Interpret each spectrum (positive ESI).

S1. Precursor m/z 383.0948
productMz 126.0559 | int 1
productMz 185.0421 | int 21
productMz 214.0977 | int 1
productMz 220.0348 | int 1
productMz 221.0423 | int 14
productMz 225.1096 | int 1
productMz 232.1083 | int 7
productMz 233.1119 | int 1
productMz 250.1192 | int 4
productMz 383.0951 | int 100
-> Ion C15H20NaO10+, likely [M+Na]+ of C15H20O10; structure open. Confidence 0.96. Retention 0.9 min.
Candidates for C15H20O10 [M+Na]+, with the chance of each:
- Glucosyringic acid, COc1cc(C(=O)O)cc(OC)c1OC1OC(CO)C(O)C(O)C1O 0.14
- Benzoic acid + 1O, 2MeO, O-Hex, COc1cc(C(=O)OC2OC(CO)C(O)C(O)C2O)cc(OC)c1O 0.08
- COc1cc(C(=O)OC2OC(CO)C(O)C(O)C2O)cc(O)c1OC 0.03
- not listed 0.75
Annotated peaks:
- 383.0951: precursor
- 221.0423: C9H10NaO5+
- 185.0421: C6H10NaO5+

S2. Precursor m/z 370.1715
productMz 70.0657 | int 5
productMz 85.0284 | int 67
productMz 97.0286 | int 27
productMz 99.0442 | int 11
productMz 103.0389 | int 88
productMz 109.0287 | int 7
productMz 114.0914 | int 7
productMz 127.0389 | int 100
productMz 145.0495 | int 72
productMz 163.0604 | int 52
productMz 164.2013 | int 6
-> Ion C14H28NO10+, likely [M+NH4]+ of C14H24O10; structure open. Likely class: Saccharolipids. Confidence 0.99. Retention 0.9 min.
Candidates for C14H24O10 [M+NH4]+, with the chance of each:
- CCOC1OC(COC(=O)CC(C)(O)CC(=O)O)C(O)C(O)C1O 0.23
- CCOC1OC(CO)C(OC(=O)CC(C)(O)CC(=O)O)C(O)C1O 0.07
- not listed 0.70
Annotated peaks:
- 163.0604: C6H11O5+
- 145.0495: C6H9O4+
- 127.0389: C6H7O3+
- 109.0287: C6H5O2+
- 103.0389: C4H7O3+
- 99.0442: C5H7O2+
- 97.0286: C5H5O2+
- 85.0284: C4H5O2+

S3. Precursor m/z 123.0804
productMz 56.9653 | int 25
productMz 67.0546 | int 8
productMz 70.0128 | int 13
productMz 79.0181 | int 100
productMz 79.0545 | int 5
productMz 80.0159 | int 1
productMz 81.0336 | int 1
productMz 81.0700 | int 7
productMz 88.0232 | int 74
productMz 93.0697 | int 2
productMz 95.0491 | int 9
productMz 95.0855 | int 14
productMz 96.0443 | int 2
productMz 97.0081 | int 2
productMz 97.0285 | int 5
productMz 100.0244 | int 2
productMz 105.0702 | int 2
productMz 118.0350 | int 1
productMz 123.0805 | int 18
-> Ion C8H11O+, likely [M+H]+ of C8H10O; structure open. Confidence 0.98. Retention 0.9 min.
Annotated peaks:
- 123.0805: precursor
- 95.0855: C7H11+ (loss of CO)
- 95.0491: C6H7O+ (loss of C2H4)
- 81.0700: C6H9+ (loss of C2H2O)
- 79.0545: C6H7+ (loss of C2H4O)
- 79.0181: C5H3O+ (loss of C3H8)
- 67.0546: C5H7+ (loss of C3H4O)

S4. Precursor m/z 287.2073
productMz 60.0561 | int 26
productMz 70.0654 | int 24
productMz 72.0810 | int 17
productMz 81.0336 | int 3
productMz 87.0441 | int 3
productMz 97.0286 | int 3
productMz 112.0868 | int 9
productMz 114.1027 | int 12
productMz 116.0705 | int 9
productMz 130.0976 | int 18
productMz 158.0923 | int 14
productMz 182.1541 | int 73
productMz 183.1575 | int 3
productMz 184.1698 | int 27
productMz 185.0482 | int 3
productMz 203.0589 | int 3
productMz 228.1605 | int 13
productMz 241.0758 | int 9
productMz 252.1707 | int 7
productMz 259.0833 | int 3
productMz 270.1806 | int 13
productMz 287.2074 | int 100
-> Ion C13H27N4O3+, likely [M+H]+ of C13H26N4O3; structure open. Likely class: Carboxylic acids and derivatives. Confidence 0.97. Retention 0.9 min.
Annotated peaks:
- 287.2074: precursor
- 270.1806: C13H24N3O3+ (loss of NH3)
- 252.1707: C13H22N3O2+ (loss of H2O + NH3)
- 228.1605: C12H22NO3+ (loss of CH5N3)
- 184.1698: C11H22NO+
- 182.1541: C11H20NO+
- 158.0923: C6H12N3O2+
- 130.0976: C5H12N3O+
- 116.0705: C5H10NO2+
- 114.1027: C5H12N3+
- 112.0868: C5H10N3+
- 97.0286: C5H5O2+
- 87.0441: C4H7O2+
- 81.0336: C5H5O+
- 72.0810: C4H10N+
- 70.0654: C4H8N+

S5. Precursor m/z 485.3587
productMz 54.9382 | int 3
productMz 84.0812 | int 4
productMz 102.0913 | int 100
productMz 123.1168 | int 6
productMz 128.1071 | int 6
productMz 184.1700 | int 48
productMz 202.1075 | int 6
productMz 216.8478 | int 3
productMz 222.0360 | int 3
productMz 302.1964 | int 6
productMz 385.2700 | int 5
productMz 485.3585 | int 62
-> Ion C26H49N2O6+, likely [M+H]+ of C26H48N2O6; structure open. Likely class: Piperidines. Confidence 0.98. Retention 1.0 min.
Candidates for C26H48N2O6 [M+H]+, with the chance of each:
- CC1(C)CC(OC(=O)CCC(=O)OC2CC(C)(C)N(CCO)C(C)(C)C2)CC(C)(C)N1CCO 0.49
- CCON1C(C)(C)CC(OC(=O)CCC(=O)OC2CC(C)(C)N(OCC)C(C)(C)C2)CC1(C)C 0.05
- not listed 0.46
Annotated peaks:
- 485.3585: precursor
- 385.2700: C20H37N2O5+
- 302.1964: C15H28NO5+
- 202.1075: C9H16NO4+
- 184.1700: C11H22NO+
- 128.1071: C7H14NO+
- 123.1168: C9H15+
- 102.0913: C5H12NO+

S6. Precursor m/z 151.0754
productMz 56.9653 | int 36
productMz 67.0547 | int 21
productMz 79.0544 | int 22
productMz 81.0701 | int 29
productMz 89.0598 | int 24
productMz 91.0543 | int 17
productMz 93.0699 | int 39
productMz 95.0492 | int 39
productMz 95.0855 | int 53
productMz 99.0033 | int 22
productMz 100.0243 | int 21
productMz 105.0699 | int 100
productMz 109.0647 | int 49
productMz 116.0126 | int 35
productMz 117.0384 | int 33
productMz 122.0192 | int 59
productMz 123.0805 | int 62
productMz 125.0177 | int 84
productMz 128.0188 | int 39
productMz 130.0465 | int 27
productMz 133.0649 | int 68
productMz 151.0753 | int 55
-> Ion formula C9H11O2+; adduct and structure open. Confidence 1.00. Retention 1.0 min.
Annotated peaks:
- 151.0753: precursor
- 133.0649: C9H9O+ (loss of H2O)
- 123.0805: C8H11O+ (loss of CO)
- 109.0647: C7H9O+ (loss of C2H2O)
- 105.0699: C8H9+ (loss of CH2O2)
- 95.0855: C7H11+ (loss of C2O2)
- 95.0492: C6H7O+ (loss of C3H4O)
- 93.0699: C7H9+ (loss of C2H2O2)
- 91.0543: C7H7+ (loss of C2H4O2)
- 81.0701: C6H9+ (loss of C3H2O2)
- 79.0544: C6H7+ (loss of C3H4O2)
- 67.0547: C5H7+ (loss of C4H4O2)

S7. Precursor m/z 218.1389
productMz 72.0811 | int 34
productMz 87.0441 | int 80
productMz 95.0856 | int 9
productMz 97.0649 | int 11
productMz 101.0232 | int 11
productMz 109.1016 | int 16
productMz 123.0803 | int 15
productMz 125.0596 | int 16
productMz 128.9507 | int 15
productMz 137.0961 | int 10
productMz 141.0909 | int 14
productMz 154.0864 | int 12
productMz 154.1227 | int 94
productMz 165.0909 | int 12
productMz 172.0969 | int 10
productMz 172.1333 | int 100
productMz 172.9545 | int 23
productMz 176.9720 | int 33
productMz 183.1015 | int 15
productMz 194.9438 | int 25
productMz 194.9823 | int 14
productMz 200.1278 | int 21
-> Ion formula C10H20NO4+; adduct and structure open. Likely class: Carboxylic acids and derivatives. Confidence 1.00. Retention 1.0 min.
Annotated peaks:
- 200.1278: C10H18NO3+ (loss of H2O)
- 183.1015: C10H15O3+ (loss of H2O + NH3)
- 172.1333: C9H18NO2+ (loss of CH2O2)
- 172.0969: C8H14NO3+ (loss of C2H6O)
- 165.0909: C10H13O2+ (loss of 2 H2O + NH3)
- 154.1227: C9H16NO+ (loss of CH2O2 + H2O)
- 154.0864: C8H12NO2+ (loss of C2H8O2)
- 141.0909: C8H13O2+ (loss of C2H7NO2)
- 137.0961: C9H13O+ (loss of CH7NO3)
- 125.0596: C7H9O2+ (loss of C3H11NO2)
- 123.0803: C8H11O+ (loss of C2H9NO3)
- 109.1016: C8H13+
- 101.0232: C4H5O3+
- 97.0649: C6H9O+
- 95.0856: C7H11+
- 87.0441: C4H7O2+
- 72.0811: C4H10N+

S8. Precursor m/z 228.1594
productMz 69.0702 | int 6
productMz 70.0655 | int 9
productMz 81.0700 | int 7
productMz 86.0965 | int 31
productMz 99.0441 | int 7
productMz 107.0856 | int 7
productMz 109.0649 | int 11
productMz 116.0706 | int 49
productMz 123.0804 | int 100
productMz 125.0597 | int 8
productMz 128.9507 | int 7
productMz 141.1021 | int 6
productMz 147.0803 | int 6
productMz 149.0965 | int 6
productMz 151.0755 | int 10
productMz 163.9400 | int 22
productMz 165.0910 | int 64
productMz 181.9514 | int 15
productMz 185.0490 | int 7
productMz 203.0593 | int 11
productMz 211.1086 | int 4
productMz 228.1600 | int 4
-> Ion formula C12H22NO3+; adduct and structure open. Confidence 1.00. Retention 1.1 min.
Annotated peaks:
- 228.1600: precursor
- 165.0910: C10H13O2+ (loss of C2H9NO)
- 151.0755: C9H11O2+ (loss of C3H11NO)
- 149.0965: C10H13O+ (loss of C2H9NO2)
- 147.0803: C10H11O+ (loss of C2H11NO2)
- 125.0597: C7H9O2+
- 123.0804: C8H11O+
- 109.0649: C7H9O+
- 107.0856: C8H11+
- 99.0441: C5H7O2+
- 81.0700: C6H9+
- 69.0702: C5H9+

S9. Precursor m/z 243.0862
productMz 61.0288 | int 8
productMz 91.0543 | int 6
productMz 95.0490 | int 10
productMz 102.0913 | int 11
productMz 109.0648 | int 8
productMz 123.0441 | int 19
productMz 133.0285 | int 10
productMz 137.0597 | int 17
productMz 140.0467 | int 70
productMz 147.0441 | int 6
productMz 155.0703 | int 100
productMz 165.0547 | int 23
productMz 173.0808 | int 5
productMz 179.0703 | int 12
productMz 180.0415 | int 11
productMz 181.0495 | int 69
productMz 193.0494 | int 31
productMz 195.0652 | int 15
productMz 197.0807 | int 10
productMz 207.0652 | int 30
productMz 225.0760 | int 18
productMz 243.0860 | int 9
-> Ion C11H15O6+, likely [M+H]+ of C11H14O6; structure open. Likely class: Organooxygen compounds. Confidence 0.99. Retention 1.1 min.
Candidates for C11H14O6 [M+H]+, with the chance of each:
- 2,3-dihydroxy-1-(4-hydroxy-3,5-dimethoxyphenyl)propan-1-one, COc1cc(C(=O)C(O)CO)cc(OC)c1O 0.48
- methyl 2-hydroxy-2-(4-hydroxy-3,5-dimethoxyphenyl)acetate, COC(=O)C(O)c1cc(OC)c(O)c(OC)c1 0.04
- not listed 0.48
Annotated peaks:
- 243.0860: precursor
- 225.0760: C11H13O5+ (loss of H2O)
- 207.0652: C11H11O4+ (loss of 2 H2O)
- 197.0807: C10H13O4+ (loss of CH2O2)
- 195.0652: C10H11O4+ (loss of CH4O2)
- 193.0494: C10H9O4+ (loss of CH6O2)
- 181.0495: C9H9O4+ (loss of C2H6O2)
- 180.0415: C9H8O4+•
- 179.0703: C10H11O3+ (loss of CH2O2 + H2O)
- 173.0808: C8H13O4+ (loss of C3H2O2)
- 165.0547: C9H9O3+ (loss of C2H6O3)
- 155.0703: C8H11O3+ (loss of C3H4O3)
- 147.0441: C9H7O2+ (loss of C2H8O4)
- 140.0467: C7H8O3+•
- 137.0597: C8H9O2+
- 133.0285: C8H5O2+
- 123.0441: C7H7O2+
- 109.0648: C7H9O+
- 95.0490: C6H7O+
- 91.0543: C7H7+
- 61.0288: C2H5O2+

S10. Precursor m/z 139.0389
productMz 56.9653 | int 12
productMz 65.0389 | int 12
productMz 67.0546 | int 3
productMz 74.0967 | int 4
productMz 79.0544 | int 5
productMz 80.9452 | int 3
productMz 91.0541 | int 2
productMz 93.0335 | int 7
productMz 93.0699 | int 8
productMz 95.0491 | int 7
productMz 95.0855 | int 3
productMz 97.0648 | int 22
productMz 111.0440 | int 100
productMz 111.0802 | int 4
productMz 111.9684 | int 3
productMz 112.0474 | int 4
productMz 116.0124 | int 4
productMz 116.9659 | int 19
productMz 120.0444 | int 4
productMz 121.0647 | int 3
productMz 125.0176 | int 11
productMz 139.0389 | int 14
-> Ion C7H7O3+, likely [M+H]+ of C7H6O3; structure open. Confidence 0.94. Retention 1.1 min.
Candidates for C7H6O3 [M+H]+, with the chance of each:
- 3,4-Dihydroxybenzaldehyde, O=Cc1ccc(O)c(O)c1 0.18
- 3,5-Dihydroxybenzaldehyde, O=Cc1cc(O)cc(O)c1 0.07
- 2,3-Dihydroxybenzaldehyde, O=Cc1cccc(O)c1O 0.05
- 2,5-Dihydroxybenzaldehyde, O=Cc1cc(O)ccc1O 0.03
- not listed 0.67
Annotated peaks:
- 139.0389: precursor
- 111.0440: C6H7O2+ (loss of CO)
- 95.0491: C6H7O+ (loss of CO2)
- 93.0335: C6H5O+ (loss of CH2O2)
- 65.0389: C5H5+ (loss of C2H2O3)

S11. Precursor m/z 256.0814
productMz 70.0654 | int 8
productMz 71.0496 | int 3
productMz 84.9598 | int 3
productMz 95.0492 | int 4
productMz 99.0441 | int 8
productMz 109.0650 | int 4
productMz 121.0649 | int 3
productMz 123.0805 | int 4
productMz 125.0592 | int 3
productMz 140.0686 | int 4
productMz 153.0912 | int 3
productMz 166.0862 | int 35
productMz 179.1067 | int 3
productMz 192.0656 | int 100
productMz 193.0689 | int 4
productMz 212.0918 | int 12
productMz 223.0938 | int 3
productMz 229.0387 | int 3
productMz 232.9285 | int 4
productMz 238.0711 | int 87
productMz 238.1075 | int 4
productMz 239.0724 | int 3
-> Ion C11H14NO6+, likely [M+H]+ of C11H13NO6; structure open. Likely class: Carboxylic acids and derivatives. Confidence 0.90. Retention 1.1 min.
Candidates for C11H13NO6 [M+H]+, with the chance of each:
- Caramboxin, COc1cc(O)c(C(=O)O)c(CC(N)C(=O)O)c1 0.23
- not listed 0.77
Annotated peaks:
- 238.0711: C11H12NO5+ (loss of H2O)
- 212.0918: C10H14NO4+ (loss of CO2)
- 192.0656: C10H10NO3+ (loss of CH2O2 + H2O)
- 166.0862: C9H12NO2+ (loss of C2H2O4)
- 99.0441: C5H7O2+
- 70.0654: C4H8N+

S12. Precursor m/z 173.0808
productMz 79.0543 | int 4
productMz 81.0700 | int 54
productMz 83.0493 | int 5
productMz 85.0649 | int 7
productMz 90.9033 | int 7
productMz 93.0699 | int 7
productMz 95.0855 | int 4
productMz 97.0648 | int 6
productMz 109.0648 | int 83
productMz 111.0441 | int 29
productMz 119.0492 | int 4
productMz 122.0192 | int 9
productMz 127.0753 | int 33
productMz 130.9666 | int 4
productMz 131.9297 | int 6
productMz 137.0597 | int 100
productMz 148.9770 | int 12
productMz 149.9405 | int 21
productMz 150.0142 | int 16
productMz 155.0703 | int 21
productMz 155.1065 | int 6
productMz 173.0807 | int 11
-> Ion formula C8H13O4+; adduct and structure open. Confidence 1.00. Retention 1.1 min.
Annotated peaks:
- 173.0807: precursor
- 155.0703: C8H11O3+ (loss of H2O)
- 137.0597: C8H9O2+ (loss of 2 H2O)
- 127.0753: C7H11O2+ (loss of CH2O2)
- 119.0492: C8H7O+ (loss of 3 H2O)
- 111.0441: C6H7O2+ (loss of C2H6O2)
- 109.0648: C7H9O+ (loss of CH2O2 + H2O)
- 97.0648: C6H9O+ (loss of C2H4O3)
- 95.0855: C7H11+ (loss of CH2O4)
- 93.0699: C7H9+ (loss of CH4O4)
- 85.0649: C5H9O+ (loss of C3H4O3)
- 83.0493: C5H7O+ (loss of C3H6O3)
- 81.0700: C6H9+ (loss of C2H4O4)
- 79.0543: C6H7+ (loss of C2H6O4)

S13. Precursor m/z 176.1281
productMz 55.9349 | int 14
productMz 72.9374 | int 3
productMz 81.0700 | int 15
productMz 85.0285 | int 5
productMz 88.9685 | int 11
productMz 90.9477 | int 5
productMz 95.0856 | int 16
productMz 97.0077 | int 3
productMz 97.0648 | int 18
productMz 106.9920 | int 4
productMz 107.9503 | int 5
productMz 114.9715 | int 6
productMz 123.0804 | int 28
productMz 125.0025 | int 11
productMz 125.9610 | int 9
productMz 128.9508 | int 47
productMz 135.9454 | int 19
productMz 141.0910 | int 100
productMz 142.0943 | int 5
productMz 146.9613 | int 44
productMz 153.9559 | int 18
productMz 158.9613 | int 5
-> Ion C8H18NO3+, likely [M+NH4]+ of C8H14O3; structure open. Confidence 0.93. Retention 1.2 min.
Candidates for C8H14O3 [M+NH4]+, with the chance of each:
- 5-ethyl-5-[(1R)-1-hydroxyethyl]oxolan-2-one, CCC1(C(C)O)CCC(=O)O1 0.05
- 4-ethyl-5-oxohexanoic acid, CCC(CCC(=O)O)C(C)=O 0.05
- 6-(1-hydroxyethyl)-5-methyloxan-2-one, CC(O)C1OC(=O)CCC1C 0.04
- not listed 0.86
Annotated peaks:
- 141.0910: C8H13O2+ (loss of H2O + NH3)
- 123.0804: C8H11O+ (loss of 2 H2O + NH3)
- 97.0648: C6H9O+ (loss of C2H9NO2)
- 95.0856: C7H11+ (loss of CH7NO3)
- 85.0285: C4H5O2+ (loss of C4H13NO)
- 81.0700: C6H9+ (loss of C2H9NO3)

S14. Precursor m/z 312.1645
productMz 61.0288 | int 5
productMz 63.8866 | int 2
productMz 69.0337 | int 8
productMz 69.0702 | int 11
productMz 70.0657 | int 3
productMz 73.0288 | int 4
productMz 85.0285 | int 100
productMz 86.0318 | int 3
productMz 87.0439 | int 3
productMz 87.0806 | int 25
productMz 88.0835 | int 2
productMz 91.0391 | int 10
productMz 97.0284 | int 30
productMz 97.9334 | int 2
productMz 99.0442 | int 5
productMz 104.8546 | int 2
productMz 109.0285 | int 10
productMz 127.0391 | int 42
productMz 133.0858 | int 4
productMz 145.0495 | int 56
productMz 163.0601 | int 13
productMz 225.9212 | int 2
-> Ion C12H26NO8+, likely [M+NH4]+ of C12H22O8; structure open. Confidence 0.99. Retention 1.2 min.
Annotated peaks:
- 163.0601: C6H11O5+
- 145.0495: C6H9O4+
- 127.0391: C6H7O3+
- 109.0285: C6H5O2+
- 99.0442: C5H7O2+
- 97.0284: C5H5O2+
- 91.0391: C3H7O3+
- 87.0806: C5H11O+
- 85.0285: C4H5O2+
- 73.0288: C3H5O2+
- 69.0702: C5H9+
- 69.0337: C4H5O+
- 61.0288: C2H5O2+

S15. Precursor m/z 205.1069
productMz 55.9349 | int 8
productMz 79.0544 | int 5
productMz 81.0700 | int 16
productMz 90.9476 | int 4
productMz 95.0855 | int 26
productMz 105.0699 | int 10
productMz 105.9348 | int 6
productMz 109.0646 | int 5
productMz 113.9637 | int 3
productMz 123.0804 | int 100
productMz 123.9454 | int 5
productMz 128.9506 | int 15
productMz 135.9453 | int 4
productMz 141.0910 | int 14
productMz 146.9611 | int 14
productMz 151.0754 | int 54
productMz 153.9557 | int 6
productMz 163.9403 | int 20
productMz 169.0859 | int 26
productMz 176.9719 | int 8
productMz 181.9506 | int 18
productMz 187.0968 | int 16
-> Ion C9H17O5+, likely [M+H]+ of C9H16O5; structure open. Confidence 0.95. Retention 1.2 min.
Candidates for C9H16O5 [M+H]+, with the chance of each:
- 4-hydroxynonanedioic acid, O=C(O)CCCCC(O)CCC(=O)O 0.15
- 3-hydroxynonanedioic acid, O=C(O)CCCCCC(O)CC(=O)O (in silico) 0.08
- 2-hydroxynonanedioic acid, O=C(O)CCCCCCC(O)C(=O)O 0.07
- not listed 0.70
Annotated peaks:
- 187.0968: C9H15O4+ (loss of H2O)
- 169.0859: C9H13O3+ (loss of 2 H2O)
- 151.0754: C9H11O2+ (loss of 3 H2O)
- 141.0910: C8H13O2+ (loss of CH2O2 + H2O)
- 123.0804: C8H11O+ (loss of CH6O4)
- 109.0646: C7H9O+ (loss of C2H8O4)
- 105.0699: C8H9+
- 95.0855: C7H11+
- 81.0700: C6H9+
- 79.0544: C6H7+

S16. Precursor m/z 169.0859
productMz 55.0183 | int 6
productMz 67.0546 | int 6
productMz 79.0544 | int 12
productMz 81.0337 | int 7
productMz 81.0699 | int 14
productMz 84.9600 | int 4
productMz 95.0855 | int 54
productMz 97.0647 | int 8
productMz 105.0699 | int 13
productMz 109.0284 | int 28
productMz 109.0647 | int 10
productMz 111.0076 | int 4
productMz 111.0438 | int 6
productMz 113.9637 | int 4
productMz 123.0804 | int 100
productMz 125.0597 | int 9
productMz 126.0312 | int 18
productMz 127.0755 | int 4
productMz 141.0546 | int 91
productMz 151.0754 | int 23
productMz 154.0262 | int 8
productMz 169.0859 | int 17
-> Ion formula C9H13O3+; adduct and structure open. Possibly formed in the source. Confidence 1.00. Possibly an in-source product of S15. Retention 1.3 min.
Annotated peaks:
- 169.0859: precursor
- 151.0754: C9H11O2+ (loss of H2O)
- 141.0546: C7H9O3+ (loss of C2H4)
- 127.0755: C7H11O2+ (loss of C2H2O)
- 126.0312: C6H6O3+•
- 125.0597: C7H9O2+ (loss of C2H4O)
- 123.0804: C8H11O+ (loss of CH2O2)
- 111.0438: C6H7O2+ (loss of C3H6O)
- 111.0076: C5H3O3+ (loss of C4H10)
- 109.0647: C7H9O+ (loss of C2H4O2)
- 109.0284: C6H5O2+ (loss of C3H8O)
- 105.0699: C8H9+ (loss of CH2O2 + H2O)
- 97.0647: C6H9O+ (loss of C3H4O2)
- 95.0855: C7H11+ (loss of C2H2O3)
- 81.0699: C6H9+ (loss of C3H4O3)
- 81.0337: C5H5O+ (loss of C4H8O2)
- 79.0544: C6H7+ (loss of C3H6O3)
- 67.0546: C5H7+
- 55.0183: C3H3O+

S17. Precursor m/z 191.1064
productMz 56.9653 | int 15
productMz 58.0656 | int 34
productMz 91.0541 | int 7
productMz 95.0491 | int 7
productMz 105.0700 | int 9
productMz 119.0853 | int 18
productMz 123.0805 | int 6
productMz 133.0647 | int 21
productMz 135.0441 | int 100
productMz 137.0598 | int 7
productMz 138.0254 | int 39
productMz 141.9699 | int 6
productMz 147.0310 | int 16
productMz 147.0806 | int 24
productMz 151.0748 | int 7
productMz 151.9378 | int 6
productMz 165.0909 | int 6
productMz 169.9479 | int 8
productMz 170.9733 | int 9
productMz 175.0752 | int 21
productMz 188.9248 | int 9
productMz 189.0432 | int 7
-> Ion formula C12H15O2+; adduct and structure open. Possibly formed in the source. Confidence 0.95. Retention 1.3 min.
Annotated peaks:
- 175.0752: C11H11O2+ (loss of CH4)
- 165.0909: C10H13O2+ (loss of C2H2)
- 151.0748: C9H11O2+ (loss of C3H4)
- 147.0806: C10H11O+ (loss of C2H4O)
- 137.0598: C8H9O2+ (loss of C4H6)
- 135.0441: C8H7O2+ (loss of C4H8)
- 133.0647: C9H9O+ (loss of C3H6O)
- 123.0805: C8H11O+ (loss of C4H4O)
- 119.0853: C9H11+ (loss of C3H4O2)
- 105.0700: C8H9+ (loss of C4H6O2)
- 95.0491: C6H7O+ (loss of C6H8O)
- 91.0541: C7H7+

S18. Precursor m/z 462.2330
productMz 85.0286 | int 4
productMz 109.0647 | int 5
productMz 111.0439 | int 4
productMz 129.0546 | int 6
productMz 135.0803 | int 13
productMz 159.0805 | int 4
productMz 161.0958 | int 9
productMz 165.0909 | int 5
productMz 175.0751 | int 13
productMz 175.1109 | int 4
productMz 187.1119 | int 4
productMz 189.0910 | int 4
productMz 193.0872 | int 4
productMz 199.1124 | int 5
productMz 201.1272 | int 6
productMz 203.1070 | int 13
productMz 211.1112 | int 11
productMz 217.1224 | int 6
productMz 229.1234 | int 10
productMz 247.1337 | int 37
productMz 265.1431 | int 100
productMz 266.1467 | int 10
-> Ion C21H36NO10+, likely [M+NH4]+ of C21H32O10; structure open. Likely class: Prenol lipids. Confidence 0.97. Retention 1.4 min.
Candidates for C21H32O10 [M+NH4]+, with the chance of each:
- dihydrophaseic acid 4-O-glucoside, CC(C=CC1(O)C2(C)COC1(C)CC(OC1OC(CO)C(O)C(O)C1O)C2)=CC(=O)O 0.27
- CC1C2(OC3OC(CO)C(O)C(O)C3O)CC34CC(=O)OC3(CC(O)C4C)C1(C)CO2 0.05
- not listed 0.68
Annotated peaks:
- 265.1431: C15H21O4+
- 247.1337: C15H19O3+
- 229.1234: C15H17O2+
- 217.1224: C14H17O2+
- 211.1112: C15H15O+
- 203.1070: C13H15O2+
- 201.1272: C14H17O+
- 199.1124: C14H15O+
- 189.0910: C12H13O2+
- 187.1119: C13H15O+
- 175.0751: C11H11O2+
- 165.0909: C10H13O2+
- 161.0958: C11H13O+
- 159.0805: C11H11O+
- 135.0803: C9H11O+
- 129.0546: C6H9O3+
- 111.0439: C6H7O2+
- 109.0647: C7H9O+

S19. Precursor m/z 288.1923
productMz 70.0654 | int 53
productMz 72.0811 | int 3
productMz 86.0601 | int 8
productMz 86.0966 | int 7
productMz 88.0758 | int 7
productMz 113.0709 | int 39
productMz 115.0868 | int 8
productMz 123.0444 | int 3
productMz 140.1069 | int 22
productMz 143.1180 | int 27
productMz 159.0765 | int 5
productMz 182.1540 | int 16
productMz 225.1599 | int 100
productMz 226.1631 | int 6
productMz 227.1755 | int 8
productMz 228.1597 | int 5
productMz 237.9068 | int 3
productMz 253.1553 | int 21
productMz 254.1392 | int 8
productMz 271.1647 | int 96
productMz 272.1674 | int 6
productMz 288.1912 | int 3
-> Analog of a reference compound (CC(CO)NC(CCCNC(N)=O)C(=O)O); mass difference +54.0470, +C4H6. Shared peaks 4, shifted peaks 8. That gives C13H25N3O4 ([M+H]+). Treat the relationship as a lead only. Retention 1.5 min.
Annotated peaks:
- 288.1912: precursor
- 271.1647: C13H23N2O4+ (loss of NH3)
- 253.1553: C13H21N2O3+ (loss of H2O + NH3)
- 228.1597: C12H22NO3+ (loss of CH4N2O)
- 227.1755: C12H23N2O2+ (loss of CH3NO2)
- 225.1599: C12H21N2O2+ (loss of CH5NO2)
- 182.1540: C11H20NO+
- 159.0765: C6H11N2O3+
- 140.1069: C8H14NO+
- 115.0868: C5H11N2O+
- 113.0709: C5H9N2O+
- 86.0601: C4H8NO+
- 70.0654: C4H8N+

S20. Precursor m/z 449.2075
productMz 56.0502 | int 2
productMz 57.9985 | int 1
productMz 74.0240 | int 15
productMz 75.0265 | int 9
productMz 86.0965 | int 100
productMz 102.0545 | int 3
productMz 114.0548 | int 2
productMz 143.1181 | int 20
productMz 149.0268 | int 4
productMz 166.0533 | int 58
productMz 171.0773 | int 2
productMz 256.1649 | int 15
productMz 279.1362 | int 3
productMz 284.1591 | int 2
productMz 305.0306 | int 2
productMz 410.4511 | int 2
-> Ion C18H33N4O7S+, likely [M+H]+ of C18H32N4O7S; structure open. Likely class: Polypeptides. Confidence 0.97. Retention 1.5 min.
Candidates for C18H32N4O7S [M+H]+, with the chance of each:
- CC(=O)NC(C)C(=O)NCC(=O)NC(CC(C)C)C(=O)NC(CCS(C)=O)C(=O)O (in silico) 0.06
- CCC(C)C(NC(=O)CNC(=O)C(C)NC(C)=O)C(=O)NC(CCS(C)=O)C(=O)O (in silico) 0.04
- not listed 0.90
Annotated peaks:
- 256.1649: C12H22N3O3+
- 166.0533: C5H12NO3S+
- 149.0268: C5H9O3S+
- 143.1181: C7H15N2O+
- 86.0965: C5H12N+
- 75.0265: C3H7S+
- 74.0240: C2H4NO2+

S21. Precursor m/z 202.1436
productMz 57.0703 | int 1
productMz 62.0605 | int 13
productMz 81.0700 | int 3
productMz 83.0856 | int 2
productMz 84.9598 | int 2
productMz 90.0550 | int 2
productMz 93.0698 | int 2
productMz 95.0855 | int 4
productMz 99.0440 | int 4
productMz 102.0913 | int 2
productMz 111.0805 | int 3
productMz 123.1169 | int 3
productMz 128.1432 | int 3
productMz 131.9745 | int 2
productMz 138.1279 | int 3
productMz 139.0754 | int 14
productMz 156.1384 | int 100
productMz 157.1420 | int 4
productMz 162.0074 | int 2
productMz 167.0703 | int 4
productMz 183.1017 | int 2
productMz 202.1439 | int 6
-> Ion C10H20NO3+, likely [M+H]+ of C10H19NO3; structure open. Confidence 0.82. Retention 1.6 min.
Annotated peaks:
- 202.1439: precursor
- 156.1384: C9H18NO+ (loss of CH2O2)
- 139.0754: C8H11O2+ (loss of C2H9NO)
- 62.0605: C2H8NO+

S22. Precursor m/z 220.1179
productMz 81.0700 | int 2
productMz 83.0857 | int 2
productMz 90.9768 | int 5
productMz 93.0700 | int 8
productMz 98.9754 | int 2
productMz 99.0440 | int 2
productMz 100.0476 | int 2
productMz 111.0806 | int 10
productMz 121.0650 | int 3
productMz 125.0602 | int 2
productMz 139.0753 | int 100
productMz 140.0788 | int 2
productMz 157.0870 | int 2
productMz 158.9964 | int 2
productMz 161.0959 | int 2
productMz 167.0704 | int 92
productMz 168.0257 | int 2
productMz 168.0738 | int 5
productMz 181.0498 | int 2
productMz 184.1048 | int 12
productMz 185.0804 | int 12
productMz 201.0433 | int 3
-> Ion C9H18NO5+, likely [M+NH4]+ of C9H14O5; structure open. Confidence 0.98. Retention 1.6 min.
Candidates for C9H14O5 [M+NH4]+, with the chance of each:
- 4-oxononanedioic acid, O=C(O)CCCCC(=O)CCC(=O)O 0.11
- 5-oxononanedioic acid, O=C(O)CCCC(=O)CCCC(=O)O 0.05
- not listed 0.84
Annotated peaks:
- 185.0804: C9H13O4+ (loss of H2O + NH3)
- 167.0704: C9H11O3+ (loss of 2 H2O + NH3)
- 139.0753: C8H11O2+ (loss of CH7NO3)
- 111.0806: C7H11O+
- 93.0700: C7H9+

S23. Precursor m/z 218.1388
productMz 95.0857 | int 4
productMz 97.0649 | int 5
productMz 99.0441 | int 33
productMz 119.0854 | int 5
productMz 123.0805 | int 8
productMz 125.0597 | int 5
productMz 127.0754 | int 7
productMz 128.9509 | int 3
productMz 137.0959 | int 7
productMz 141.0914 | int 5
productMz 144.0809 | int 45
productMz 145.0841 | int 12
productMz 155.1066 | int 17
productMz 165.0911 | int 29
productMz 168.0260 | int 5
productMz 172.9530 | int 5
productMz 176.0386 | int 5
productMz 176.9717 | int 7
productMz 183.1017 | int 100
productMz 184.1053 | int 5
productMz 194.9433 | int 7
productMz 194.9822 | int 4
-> Ion C10H20NO4+, likely [M+NH4]+ of C10H16O4; structure open. Confidence 0.95. Retention 1.6 min.
Candidates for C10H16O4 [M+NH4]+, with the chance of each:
- 6,9-dioxo-decanoic acid, CC(=O)CCC(=O)CCCCC(=O)O 0.17
- not listed 0.83
Annotated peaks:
- 183.1017: C10H15O3+ (loss of H2O + NH3)
- 165.0911: C10H13O2+ (loss of 2 H2O + NH3)
- 155.1066: C9H15O2+ (loss of CH5NO2)
- 141.0914: C8H13O2+ (loss of C2H7NO2)
- 137.0959: C9H13O+ (loss of CH7NO3)
- 127.0754: C7H11O2+ (loss of C3H9NO2)
- 125.0597: C7H9O2+ (loss of C3H11NO2)
- 123.0805: C8H11O+ (loss of C2H9NO3)
- 119.0854: C9H11+ (loss of CH9NO4)
- 99.0441: C5H7O2+
- 97.0649: C6H9O+
- 95.0857: C7H11+

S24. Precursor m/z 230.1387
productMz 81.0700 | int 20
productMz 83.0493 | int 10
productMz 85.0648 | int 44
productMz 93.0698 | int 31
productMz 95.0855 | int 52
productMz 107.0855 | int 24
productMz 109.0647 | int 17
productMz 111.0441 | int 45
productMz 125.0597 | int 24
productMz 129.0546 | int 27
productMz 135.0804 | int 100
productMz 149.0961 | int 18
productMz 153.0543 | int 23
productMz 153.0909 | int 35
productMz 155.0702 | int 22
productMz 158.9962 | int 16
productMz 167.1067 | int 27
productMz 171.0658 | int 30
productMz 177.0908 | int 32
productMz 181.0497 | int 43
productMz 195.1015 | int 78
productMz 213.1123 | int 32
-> Ion C11H20NO4+, likely [M+NH4]+ of C11H16O4; structure open. Confidence 0.96. Retention 1.6 min.
Annotated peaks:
- 213.1123: C11H17O4+ (loss of NH3)
- 195.1015: C11H15O3+ (loss of H2O + NH3)
- 177.0908: C11H13O2+ (loss of 2 H2O + NH3)
- 171.0658: C8H11O4+ (loss of C3H9N)
- 167.1067: C10H15O2+ (loss of CH5NO2)
- 155.0702: C8H11O3+ (loss of C3H9NO)
- 153.0909: C9H13O2+ (loss of C2H7NO2)
- 153.0543: C8H9O3+ (loss of C3H11NO)
- 149.0961: C10H13O+ (loss of CH7NO3)
- 135.0804: C9H11O+ (loss of C2H9NO3)
- 129.0546: C6H9O3+
- 125.0597: C7H9O2+
- 111.0441: C6H7O2+
- 109.0647: C7H9O+
- 107.0855: C8H11+
- 95.0855: C7H11+
- 93.0698: C7H9+
- 85.0648: C5H9O+
- 83.0493: C5H7O+
- 81.0700: C6H9+

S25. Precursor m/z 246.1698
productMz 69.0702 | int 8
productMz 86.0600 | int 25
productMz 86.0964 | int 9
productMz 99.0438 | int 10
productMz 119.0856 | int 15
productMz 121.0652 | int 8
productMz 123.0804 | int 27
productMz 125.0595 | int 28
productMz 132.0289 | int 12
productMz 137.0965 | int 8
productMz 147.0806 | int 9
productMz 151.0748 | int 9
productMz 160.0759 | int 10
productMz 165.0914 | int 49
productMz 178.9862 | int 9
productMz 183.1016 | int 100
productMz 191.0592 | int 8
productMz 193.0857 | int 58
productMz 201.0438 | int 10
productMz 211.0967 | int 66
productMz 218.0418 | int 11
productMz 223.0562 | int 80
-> Ion formula C12H24NO4+; adduct and structure open. Confidence 0.97. Retention 1.7 min.
Annotated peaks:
- 183.1016: C10H15O3+ (loss of C2H9NO)
- 165.0914: C10H13O2+ (loss of C2H11NO2)
- 151.0748: C9H11O2+ (loss of C3H13NO2)
- 147.0806: C10H11O+ (loss of C2H13NO3)
- 137.0965: C9H13O+
- 125.0595: C7H9O2+
- 123.0804: C8H11O+
- 121.0652: C8H9O+
- 119.0856: C9H11+
- 99.0438: C5H7O2+
- 69.0702: C5H9+

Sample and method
Organism: Homo sapiens
Instrument: Q Exactive
Method: C18 RP-UHPLC Q Exactive positive
Dose: 1 mg feces
Material: feces
Title: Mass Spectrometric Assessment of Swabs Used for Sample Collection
